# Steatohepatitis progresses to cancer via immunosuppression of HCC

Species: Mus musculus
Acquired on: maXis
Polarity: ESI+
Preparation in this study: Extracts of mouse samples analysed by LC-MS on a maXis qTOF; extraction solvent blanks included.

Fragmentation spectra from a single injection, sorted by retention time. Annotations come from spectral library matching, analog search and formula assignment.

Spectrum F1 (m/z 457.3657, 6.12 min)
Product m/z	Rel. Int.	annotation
95.084	8	C7H11+
109.098	13
119.084	11	C9H11+
121.100	11	C9H13+
123.114	8	C9H15+
133.100	7	C10H13+
135.113	15
147.117	11	C11H15+
149.131	16	C11H17+
159.112	9
161.132	13	C12H17+
163.145	23	C12H19+
175.146	7	C13H19+
191.178	7	C14H23+
199.147	11	C15H19+
203.178	13	C15H23+
217.157	9	C15H21O+
217.192	10	C16H25+
221.153	10	C14H21O2+
221.189	10	C15H25O+
233.185	7
249.186	7
262.247	7
274.255	8
394.292	18
406.296	15
421.347	20	C30H45O+
422.346	8
424.303	40
427.364	8
439.355	100	C30H47O2+
440.361	15
441.359	7
442.316	32
455.291	15
457.366	71	precursor
Identity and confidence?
Ion formula C30H49O3+; adduct and structure open. (p = 0.99)

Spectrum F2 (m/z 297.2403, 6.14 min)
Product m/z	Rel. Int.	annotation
79.054	8	C6H7+
81.069	28	C6H9+
83.085	11	C6H11+
84.081	5
91.054	6	C7H7+
95.084	36	C7H11+
97.063	5	C6H9O+
97.100	8	C7H13+
107.084	4	C8H11+
109.100	20	C8H13+
110.102	4
121.099	14	C9H13+
123.114	14	C9H15+
133.101	4	C10H13+
135.111	4
137.131	7	C10H17+
145.097	5
147.114	4
149.093	5	C10H13O+
149.130	6	C11H17+
151.111	4	C10H15O+
153.127	9	C10H17O+
161.131	15	C12H17+
165.125	6	C11H17O+
173.125	4
179.141	6	C12H19O+
209.153	7	C13H21O2+
223.165	5
237.186	4
243.209	15	C18H27+
261.219	24	C18H29O+
278.246	41
279.231	100	C18H31O2+
280.232	22
280.267	7
297.240	65	precursor
Best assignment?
Ion formula C18H33O3+; adduct and structure open. (p = 1.00)

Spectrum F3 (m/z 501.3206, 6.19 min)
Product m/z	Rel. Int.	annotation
119.084	10	C9H11+
121.099	7	C9H13+
131.083	7	C10H11+
135.116	10	C10H15+
145.099	11	C11H13+
149.093	10
157.102	8
159.114	17	C12H15+
161.133	7
173.130	15	C13H17+
175.146	19	C13H19+
185.132	10	C14H17+
187.147	12	C14H19+
189.160	6	C14H21+
199.146	10	C15H19+
203.140	8	C14H19O+
207.136	8	C13H19O2+
213.162	8	C16H21+
217.160	8
221.152	14	C14H21O2+
229.156	7	C16H21O+
231.135	10	C15H19O2+
233.153	13	C15H21O2+
245.153	8	C16H21O2+
355.227	9	C23H31O3+
399.253	7	C25H35O4+
419.296	14
437.305	30	C29H41O3+
438.308	9
455.314	41	C29H43O4+
456.323	13
465.301	33	C30H41O4+
466.302	8
483.311	100	C30H43O5+
484.315	26
501.320	97	precursor
Best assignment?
Ion formula C30H45O6+; adduct and structure open. (p = 1.00)

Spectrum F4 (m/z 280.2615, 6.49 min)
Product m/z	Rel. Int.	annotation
79.055	1	C6H7+
81.070	3	C6H9+
82.064	2	C5H8N+
83.086	2	C6H11+
85.102	1	C6H13+
95.069	1
95.084	2	C7H11+
97.100	1	C7H13+
100.072	1
108.930	1
109.101	2	C8H13+
111.067	1
111.113	2
113.080	2
119.087	1
123.116	2	C9H15+
128.949	1
131.084	1	C10H11+
135.116	1	C10H15+
152.142	1	C10H18N+
157.072	1
163.151	1
177.026	1
187.913	1
191.182	1
203.095	1
210.758	2
246.233	1
248.229	1
250.253	5	C17H32N+
252.275	1
254.284	1
262.252	2	C18H32N+
264.262	1
278.723	1
280.261	100	precursor
Identity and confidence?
Ion formula C18H34NO+; adduct and structure open. (p = 0.98)

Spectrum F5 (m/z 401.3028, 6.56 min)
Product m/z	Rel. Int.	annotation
81.069	8	C6H9+
93.068	7	C7H9+
95.086	7	C7H11+
109.101	7	C8H13+
123.115	6	C9H15+
129.071	6
137.094	8	C9H13O+
145.099	13	C11H13+
146.079	7
147.114	11	C11H15+
149.096	8	C10H13O+
149.129	12
157.105	6
159.118	24
161.132	15	C12H17+
173.131	36	C13H17+
177.126	9	C12H17O+
185.127	10
187.146	12	C14H19+
213.162	15	C16H21+
221.157	14
227.179	11	C17H23+
295.246	9
309.257	10	C23H33+
319.239	16	C24H31+
327.234	6
331.305	15
337.251	31	C24H33O+
355.258	19	C24H35O2+
358.322	11
371.281	6
383.252	10
383.292	100	C26H39O2+
384.298	23
399.214	9
401.304	76	precursor
Best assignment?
Ion formula C26H41O3+; adduct and structure open. (p = 0.98)

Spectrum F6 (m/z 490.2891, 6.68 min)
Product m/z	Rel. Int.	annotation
86.097	7	C5H12N+
104.106	34	C5H14NO+
105.110	1
146.981	6	C2H5NaO4P+
184.072	8
285.240	7	C17H33O3+
387.193	1
431.216	54	C19H37NaO7P+
432.220	9
433.230	2
450.296	2
487.282	12
487.787	6
488.284	4
488.784	1
490.289	100	precursor
Annotation?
[M+Na]+ of C22H46NO7P. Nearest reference: LPC 14:0; the fit is partial. The spectrum gives chain length, not branching or attachment site.

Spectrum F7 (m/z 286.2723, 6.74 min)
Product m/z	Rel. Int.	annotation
81.070	2	C6H9+
85.100	1	C6H13+
95.087	1
109.100	1	C8H13+
111.113	1
121.099	1
226.254	1
238.250	1	C16H32N+
240.267	8	C16H34N+
241.274	1
250.252	3	C17H32N+
252.268	1
256.260	17	C16H34NO+
257.264	3
258.268	1
268.262	14	C17H34NO+
269.265	3
270.278	4
286.272	100	precursor
Annotation?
C17H36NO2+; most likely C17H35NO2 as [M+H]+. No structure assigned. (p = 0.84).
Ranked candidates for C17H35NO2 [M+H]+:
3-dehydro-15-methylhexadecasphinganine, CC(C)CCCCCCCCCCCC(=O)C(N)CO (0.15)
2-amino-1-hydroxyheptadecan-3-one, CCCCCCCCCCCCCCC(=O)C(N)CO (0.07)
none of these (0.78)

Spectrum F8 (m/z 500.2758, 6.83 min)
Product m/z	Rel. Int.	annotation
81.069	2	C6H9+
84.080	1
93.070	1
95.084	1
98.983	1
107.085	2	C8H11+
109.099	1
117.068	1
119.084	2	C9H11+
121.099	1
131.084	2	C10H11+
133.100	1
142.025	1
145.100	2	C11H13+
159.116	2	C12H15+
173.017	2
173.131	1
184.070	3	C5H15NO4P+
185.076	1
186.073	1
198.051	2
201.161	1
216.061	4
267.212	1
285.219	3	C20H29O+
328.262	4	C22H34NO+
359.256	40	C23H35O3+
360.260	6
361.261	1
482.265	21	C25H41NO6P+
483.268	4
497.332	2
497.386	2
498.260	2
498.342	1
500.276	100	precursor
Identity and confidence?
Ion formula C25H43NO7P+; adduct and structure open. Likely class: Glycerophospholipids. (p = 0.99)

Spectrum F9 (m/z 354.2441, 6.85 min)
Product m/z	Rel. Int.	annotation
81.069	45	C6H9+
82.078	3
84.083	5
93.069	7	C7H9+
95.085	16	C7H11+
97.099	6	C7H13+
107.084	4
109.101	13	C8H13+
121.099	29	C9H13+
123.113	7
124.126	3
133.030	19	C5H9O2S+
133.099	3
135.114	18
137.130	17	C10H17+
138.139	6
139.061	3
149.130	19	C11H17+
150.056	100	C5H12NO2S+
151.055	4
175.114	3
175.145	6	C13H19+
178.161	3
181.117	4
203.178	3
205.194	12	C15H25+
252.267	4	C17H34N+
267.150	4
287.198	3
308.214	3
309.221	5	C19H33OS+
311.181	3
337.705	4
352.261	6
352.292	10
354.244	37	precursor
Best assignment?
C20H36NO2S+; most likely C20H35NO2S as [M+H]+. No structure assigned. (p = 0.95).
Ranked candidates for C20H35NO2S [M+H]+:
CSCCC(NCC=C(C)CCC=C(C)CCC=C(C)C)C(=O)O (in silico) (0.15)
CCOC(=O)NCCSCC=C(C)CCC=C(C)CCC=C(C)C (0.06)
none of these (0.79)

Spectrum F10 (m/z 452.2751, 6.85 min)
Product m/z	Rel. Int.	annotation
81.070	3
104.107	13	C5H14NO+
124.997	4
135.117	3
184.070	11	C5H15NO4P+
219.207	3
237.219	5	C16H29O+
280.260	5	C18H34NO+
299.255	3
311.256	100	C19H35O3+
312.258	13
434.262	3
452.276	16	precursor
Which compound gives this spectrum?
Ion formula C21H43NO7P+; adduct and structure open. Likely class: Glycerophospholipids. (p = 1.00)

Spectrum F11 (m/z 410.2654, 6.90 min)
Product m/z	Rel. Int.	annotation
83.084	1
84.081	2	C5H10N+
95.084	1
142.025	2	C2H9NO4P+
155.008	3	C3H8O5P+
159.112	1
198.052	2
238.251	37	C16H32N+
239.254	6
256.261	12	C16H34NO+
257.263	2
335.329	1
336.231	5
367.222	4	C17H36O6P+
392.254	7	C19H39NO5P+
393.250	1
407.344	2
408.311	2
408.346	3
410.265	100	precursor
What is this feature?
[M+H]+ of LPE O-14:1, C19H40NO6P. (p = 0.91)

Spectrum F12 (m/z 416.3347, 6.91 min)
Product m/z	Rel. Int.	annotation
79.056	2
84.079	2	C5H10N+
85.028	28	C4H5O2+
86.035	3
97.104	2
104.062	2
118.084	2	C5H12NO2+
119.085	14	C9H11+
129.049	2
130.045	3
134.065	2
135.079	4	C9H11O+
135.115	3	C10H15+
141.066	2
144.099	2
147.078	3	C10H11O+
149.131	2	C11H17+
252.166	2
253.179	2
290.164	2
332.151	2
339.253	3	C20H35O4+
345.332	2	C21H45O3+
356.301	2
373.194	3
374.362	2
379.028	2
389.175	2
396.305	2
397.307	3
397.675	2
400.283	2
400.322	2
401.323	3
414.364	4
416.336	100	precursor
Annotation?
acylcarnitine; CAR 16:0;O; C23H45NO5; [M+H]+.
